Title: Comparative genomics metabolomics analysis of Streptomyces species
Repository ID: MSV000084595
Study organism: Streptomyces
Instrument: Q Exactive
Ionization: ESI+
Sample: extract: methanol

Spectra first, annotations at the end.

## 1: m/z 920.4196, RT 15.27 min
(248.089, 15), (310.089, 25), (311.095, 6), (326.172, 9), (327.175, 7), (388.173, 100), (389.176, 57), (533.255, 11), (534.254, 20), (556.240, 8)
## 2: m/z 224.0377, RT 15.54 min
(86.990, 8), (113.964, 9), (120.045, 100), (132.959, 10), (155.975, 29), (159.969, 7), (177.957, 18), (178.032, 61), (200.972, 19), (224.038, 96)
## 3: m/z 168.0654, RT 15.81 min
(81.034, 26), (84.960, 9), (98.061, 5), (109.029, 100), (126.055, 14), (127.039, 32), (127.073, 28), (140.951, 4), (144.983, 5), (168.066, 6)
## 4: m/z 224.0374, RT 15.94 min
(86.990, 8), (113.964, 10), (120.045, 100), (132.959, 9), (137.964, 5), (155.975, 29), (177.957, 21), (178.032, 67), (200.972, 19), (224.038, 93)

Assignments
1 (920.4196): No confident match or formula.
2 (224.0377): Best structure, with high confidence: Dihydroaeruginoic acid, O=C(O)C1CSC(c2ccccc2O)=N1 (C10H9NO3S, [M+H]+). Class: Carboxylic acids and derivatives.
Candidates for C10H9NO3S [M+H]+, with the chance of each: 90% Dihydroaeruginoic acid, O=C(O)C1CSC(c2ccccc2O)=N1; 10% none of these
Assigned peaks: 86.990 C3H3OS+; 113.964 C3NO2S+; 120.045 C7H6NO+; 178.032 C9H8NOS+ (CH2O2 lost); 224.038 C10H10NO3S+ (precursor)
3 (168.0654): The ion is C8H10NO3+.
Assigned peaks: 81.034 C5H5O+ (C3H5NO2 lost); 98.061 C5H8NO+ (C3H2O2 lost); 109.029 C6H5O2+ (C2H5NO lost); 126.055 C6H8NO2+ (C2H2O lost); 127.039 C6H7O3+ (C2H3N lost); 168.066 C8H10NO3+ (precursor)
4 (224.0374): Best structure, with high confidence: Dihydroaeruginoic acid, O=C(O)C1CSC(c2ccccc2O)=N1 (C10H9NO3S, [M+H]+).
Candidates for C10H9NO3S [M+H]+, with the chance of each: 90% Dihydroaeruginoic acid, O=C(O)C1CSC(c2ccccc2O)=N1; 10% none of these
Assigned peaks: 86.990 C3H3OS+; 113.964 C3NO2S+; 120.045 C7H6NO+; 178.032 C9H8NOS+ (CH2O2 lost); 224.038 C10H10NO3S+ (precursor)
